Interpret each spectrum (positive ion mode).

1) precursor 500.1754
Vs (>50%): 181.0497 [C9H9O4+] | S (20-50%): 343.1005 [C15H19O9+] | M (5-20%): 155.0715 [C8H11O3+]; 182.0522; 199.0585 [C9H11O5+]; 209.1562; 325.0914 [C15H17O8+]; 344.1038 | W (<5%): 345.1059
Likely formula C22H26O12 ([M+NH4]+, ion C22H30NO12+). Likely class: Tannins. Confidence 0.95. It comes off at 3.0 min.
Ranked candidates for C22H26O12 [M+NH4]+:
- 4-Hydroxy-2-methoxyphenol 1-O-(6-O-syringoyl)glucoside, COc1cc(O)ccc1OC1OC(COC(=O)c2cc(OC)c(O)c(OC)c2)C(O)C(O)C1O: 23%
- COc1cc(OC2OC(COC(=O)c3cc(OC)c(O)c(OC)c3)C(O)C(O)C2O)ccc1O: 12%
- something else: 65%

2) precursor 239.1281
Vs (>50%): 105.0328 [C7H5O+]; 163.0753 [C10H11O2+ loss of C3H8O2] | S (20-50%): 164.0788 | M (5-20%): 83.0859 [C6H11+]; 105.0698 [C8H9+]; 107.9688; 117.0901 [C6H13O2+]; 123.0444 [C7H7O2+]; 149.1171; 155.0645; 172.1093; 182.0229; 195.1243; 219.0797; 223.0551
Likely formula C13H18O4 ([M+H]+, ion C13H19O4+). Likely class: Benzene and substituted derivatives. Confidence 0.94. It comes off at 4.2 min.
Ranked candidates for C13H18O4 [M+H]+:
- 1-(2-hydroxypropoxy)propan-2-yl benzoate, CC(O)COCC(C)OC(=O)c1ccccc1: 30%
- 3-(3-hydroxypropoxy)propyl benzoate, O=C(OCCCOCCCO)c1ccccc1: 12%
- 2-(2-hydroxypropoxy)propyl benzoate, CC(O)COC(C)COC(=O)c1ccccc1: 6%
- 1-(1-hydroxypropan-2-yloxy)propan-2-yl benzoate, CC(CO)OCC(C)OC(=O)c1ccccc1: 6%
- 2-(1-hydroxypropan-2-yloxy)propyl benzoate, CC(CO)OC(C)COC(=O)c1ccccc1: 3%
- something else: 43%

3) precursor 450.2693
Vs (>50%): 227.1279 [C12H19O4+]; 245.1380 [C12H21O5+]; 415.2333 [C21H35O8+ loss of H2O + NH3] | S (20-50%): 171.1038; 189.1105 [C9H17O4+]; 246.1406; 397.2198 [C21H33O7+ loss of 2 H2O + NH3]; 416.2374 | M (5-20%): 97.1003 [C7H13+]; 125.0949 [C8H13O+]; 135.0804 [C9H11O+]; 140.0681; 153.0919 [C9H13O2+]; 154.1968; 176.1042; 227.0932; 227.1661; 231.1222 [C11H19O5+]; 233.0762; 301.1046; 310.3223; 379.2715 [C19H39O7+ loss of C2HNO2]; 398.2245; 414.4295; 415.3016; 417.2464; 431.2470; 433.2459 [C21H37O9+ loss of NH3]
Composition C21H40NO9+; not identified further. Likely class: Glycerolipids. Confidence 1.00. It comes off at 4.4 min.

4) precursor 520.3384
Vs (>50%): 184.0736 [C5H15NO4P+]; 520.3369 [precursor] | S (20-50%): 163.0746 [C10H11O2+] | M (5-20%): 104.1082 [C5H14NO+]; 127.0750 [C7H11O2+]; 136.1017; 149.0930; 172.0860; 182.1169 [C10H16NO2+]; 185.0744; 190.0841; 214.1732; 215.9311; 231.1254; 237.1145; 239.1607; 277.1806 [C17H25O3+]; 295.1906 [C17H27O4+]; 303.2024; 329.2038; 333.2196 [C17H34O4P+]; 349.0918; 355.8620; 374.1710; 448.2709; 496.5930; 505.0904; 507.4789
LPC 18:2, C26H50NO7P, [M+H]+; lysophosphatidylcholine by its class-specific fragments. Double-bond position and branching are not determined. It comes off at 5.8 min.

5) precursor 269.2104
Vs (>50%): 205.1941 [C15H25+ loss of CH2O2 + H2O] | S (20-50%): 95.0865 [C7H11+]; 121.1001 [C9H13+]; 135.1190; 138.1408; 147.1154 [C11H15+]; 149.1308; 151.1095; 155.1464; 215.1783 [C16H23+ loss of 3 H2O]; 223.2065 [C15H27O+ loss of CH2O2]; 234.1908; 235.2111; 269.2115 [precursor] | M (5-20%): 91.0527 [C7H7+]; 111.0433 [C6H7O2+]; 111.0811 [C7H11O+]; 117.0691 [C9H9+]; 122.1047; 123.1195; 125.0949 [C8H13O+]; 133.1057; 155.1066 [C9H15O2+]; 163.1481 [C12H19+]; 173.1332 [C13H17+ loss of C3H12O3]; 206.1924; 216.1997; 233.1894 [C16H25O+ loss of 2 H2O]
Composition C16H29O3+; not identified further. Confidence 0.96. It comes off at 6.2 min.

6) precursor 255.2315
Vs (>50%): 219.2110 [C16H27+ loss of 2 H2O]; 237.2193 [C16H29O+ loss of H2O] | S (20-50%): 83.0841 [C6H11+]; 85.1033; 93.0704 [C7H9+]; 95.0882; 97.0633 [C6H9O+]; 113.1464; 121.1000 [C9H13+]; 123.1162 [C9H15+]; 125.0940; 127.1449; 129.0898 [C7H13O2+]; 135.1152 [C10H15+]; 139.1117 [C9H15O+]; 149.1316; 153.1276 [C10H17O+]; 157.1215 [C9H17O2+ loss of C7H14]; 163.1475; 171.1394 [C10H19O2+ loss of C6H12]; 181.1589 [C12H21O+ loss of C4H10O]; 255.2309 [precursor] | M (5-20%): 99.0792 [C6H11O+]; 109.1162; 115.0770; 141.1406; 185.8838; 238.1839
Composition C16H31O2+; not identified further. Confidence 1.00. It comes off at 6.3 min.

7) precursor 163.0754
Vs (>50%): 105.0344 [C7H5O+ loss of C3H6O]; 163.0759 [precursor] | M (5-20%): 106.0383; 123.0423; 126.9606; 131.0495 [C9H7O+ loss of CH4O]; 135.1732 | W (<5%): 116.9971; 144.9160
Likely formula C10H10O2 ([M+H]+, ion C10H11O2+). Confidence 0.95. It comes off at 6.3 min.
Ranked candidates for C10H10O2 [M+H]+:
- Allyl benzoate, C=CCOC(=O)c1ccccc1: 39%
- [6-(2-methoxyethenyl)cyclohexa-2,4-dien-1-ylidene]methanone, COC=CC1C=CC=CC1=C=O: 11%
- cyclopropyl benzoate, O=C(OC1CC1)c1ccccc1: 9%
- something else: 41%

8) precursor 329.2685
Vs (>50%): 219.2113 [C16H27+]; 237.2209 [C16H29O+ loss of C3H8O3]; 311.2577 [C19H35O3+ loss of H2O] | S (20-50%): 107.0873; 109.1020 [C8H13+]; 121.1009 [C9H13+]; 135.1171 [C10H15+]; 149.1331 [C11H17+]; 312.2610; 329.2694 [precursor] | M (5-20%): 81.0713 [C6H9+]; 83.0845 [C6H11+]; 93.0758; 95.0847 [C7H11+]; 97.1018 [C7H13+]; 98.1042; 103.0407; 111.1158 [C8H15+]; 113.1355; 123.1162 [C9H15+]; 139.1123 [C9H15O+]; 153.1299; 167.1432 [C11H19O+]; 181.1578 [C12H21O+]; 182.1625; 220.2148; 238.2232; 255.2307 [C16H31O2+ loss of C3H6O2]
Composition C19H37O4+; not identified further. Confidence 1.00. It comes off at 6.9 min.

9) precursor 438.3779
Vs (>50%): 421.3506 [C23H49O6+ loss of NH3] | S (20-50%): 133.0865; 422.3564 | M (5-20%): 89.0597; 113.1311 [C8H17+]; 177.1108; 239.1498 [C10H23O6+]; 423.3526; 438.3773 [precursor] | W (<5%): 127.1483 [C9H19+]; 134.0885; 271.2645
Likely formula C23H48O6 ([M+NH4]+, ion C23H52NO6+). Likely class: Organooxygen compounds. Confidence 0.95. It comes off at 7.2 min.
Ranked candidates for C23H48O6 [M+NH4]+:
- 2-[2-[2-[2-(2-tridecoxyethoxy)ethoxy]ethoxy]ethoxy]ethanol, CCCCCCCCCCCCCOCCOCCOCCOCCOCCO: 37%
- CCCCCCCCCCC(C)COCCOCCOCCOCCOCCO (in silico): 3%
- something else: 60%

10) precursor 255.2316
Vs (>50%): 237.2218 [C16H29O+ loss of H2O]; 255.2296 [precursor] | S (20-50%): 85.1016 [C6H13+]; 137.1343; 139.1109 [C9H15O+]; 143.1062 [C8H15O2+]; 149.1319; 163.1470; 167.1411; 219.2106 [C16H27+ loss of 2 H2O]; 238.2211 | M (5-20%): 81.0679; 83.0869 [C6H11+]; 95.0861 [C7H11+]; 97.0670; 97.1005 [C7H13+]; 107.0855 [C8H11+]; 109.1032; 123.1177 [C9H15+]; 125.0957 [C8H13O+]; 125.1308; 129.0915 [C7H13O2+]; 153.1255; 157.1249; 171.1366 [C10H19O2+ loss of C6H12]; 185.1559; 195.1768; 220.2168
Composition C16H31O2+; not identified further. Confidence 1.00. It comes off at 7.4 min.

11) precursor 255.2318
Vs (>50%): 219.2104 [C16H27+ loss of 2 H2O]; 237.2202 [C16H29O+ loss of H2O] | S (20-50%): 81.0688 [C6H9+]; 115.0767 [C6H11O2+]; 129.0915 [C7H13O2+]; 135.1162 [C10H15+]; 139.1143; 149.1320; 167.1429 [C11H19O+ loss of C5H12O]; 255.2332 [precursor] | M (5-20%): 85.1035; 95.0852 [C7H11+]; 97.0653 [C6H9O+]; 97.1006 [C7H13+]; 107.0915; 116.0785; 121.1012 [C9H13+]; 125.0968 [C8H13O+]; 137.1322 [C10H17+]; 140.1151; 143.1084; 163.1469; 171.1400; 172.1406; 177.1617; 185.1503; 195.2073; 238.2215
Composition C16H31O2+; not identified further. Confidence 1.00. It comes off at 7.4 min.

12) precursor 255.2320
Vs (>50%): 219.2099 [C16H27+ loss of 2 H2O]; 237.2212 [C16H29O+ loss of H2O] | S (20-50%): 163.1498; 255.2314 [precursor] | M (5-20%): 85.1022 [C6H13+]; 93.0696 [C7H9+]; 95.0869 [C7H11+]; 97.0665; 97.1016 [C7H13+]; 107.0869; 109.1019 [C8H13+]; 111.0797 [C7H11O+]; 115.0743 [C6H11O2+]; 121.1014 [C9H13+]; 123.1162 [C9H15+]; 125.0964 [C8H13O+]; 129.0900 [C7H13O2+]; 135.1173 [C10H15+]; 139.1123 [C9H15O+]; 143.1068 [C8H15O2+]; 149.1315; 153.1268 [C10H17O+]; 157.1210 [C9H17O2+ loss of C7H14]; 167.1422 [C11H19O+ loss of C5H12O]; 171.1382 [C10H19O2+ loss of C6H12]; 181.1582 [C12H21O+ loss of C4H10O]; 185.1532 [C11H21O2+ loss of C5H10]; 238.2245
Composition C16H31O2+; not identified further. Confidence 1.00. It comes off at 7.4 min.

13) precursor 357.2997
Vs (>50%): 121.1015 [C9H13+]; 247.2426 [C18H31+]; 265.2517 [C18H33O+ loss of C3H8O3]; 339.2896 [C21H39O3+ loss of H2O] | S (20-50%): 95.0871; 135.1193; 266.2538; 357.2956 [precursor] | M (5-20%): 93.0701 [C7H9+]; 97.0641 [C6H9O+]; 97.1011 [C7H13+]; 99.0812 [C6H11O+]; 108.0907; 109.1007 [C8H13+]; 111.1292; 123.1106; 125.1360; 138.1323; 139.1098; 143.1433 [C9H19O+]; 149.1319 [C11H17+]; 163.1491 [C12H19+]; 177.1610; 181.2030; 191.1818; 247.2799; 283.2536; 341.2983
Tentative: MG 18:1 (C21H40O4, [M+H]+). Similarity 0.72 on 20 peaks. It comes off at 7.6 min.

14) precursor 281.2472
Vs (>50%): 111.1161 [C8H15+]; 123.1167 [C9H15+]; 263.2369 [C18H31O+ loss of H2O] | S (20-50%): 101.0618; 133.1052; 137.0969 [C9H13O+]; 141.1264 [C9H17O+]; 147.1170 [C11H15+]; 151.1133; 167.1718; 179.1403; 245.2265 [C18H29+ loss of 2 H2O]; 264.2345; 281.2507 | M (5-20%): 112.1247; 119.0823; 121.1028; 137.1325 [C10H17+]; 139.1102 [C9H15O+]; 139.1519; 155.1436 [C10H19O+]; 163.1536; 168.0358; 169.1154; 189.1753; 193.1548; 211.1608; 221.2281 [C16H29+ loss of C2H4O2]
Composition C18H33O2+; not identified further. Confidence 1.00. It comes off at 7.7 min.

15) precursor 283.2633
Vs (>50%): 83.0860 [C6H11+]; 129.0936; 135.1168 [C10H15+]; 143.1073 [C8H15O2+]; 153.1274 [C10H17O+]; 177.1612; 247.2412 [C18H31+ loss of 2 H2O]; 265.2521 [C18H33O+ loss of H2O]; 283.2600 [precursor] | S (20-50%): 85.1022 [C6H13+]; 91.0547 [C7H7+]; 95.0865 [C7H11+]; 96.8912; 97.1085; 107.0866 [C8H11+]; 115.0751 [C6H11O2+]; 123.1196; 124.1229; 125.0973 [C8H13O+]; 126.0998; 135.0948; 154.1328; 163.1456; 165.1655; 167.1474; 171.1370 [C10H19O2+]; 195.1731 [C13H23O+ loss of C5H12O]; 266.2567
Composition C18H35O2+; not identified further. Confidence 0.99. It comes off at 8.0 min.

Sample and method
Sample origin: Homo sapiens
Mass spectrometer: maXis
Run details: material: skin swab, Face; clinical group: healthy; method: C18 positive ESI, maXis Q-TOF; time: week 6.5; treatment: common beauty products applied
Project: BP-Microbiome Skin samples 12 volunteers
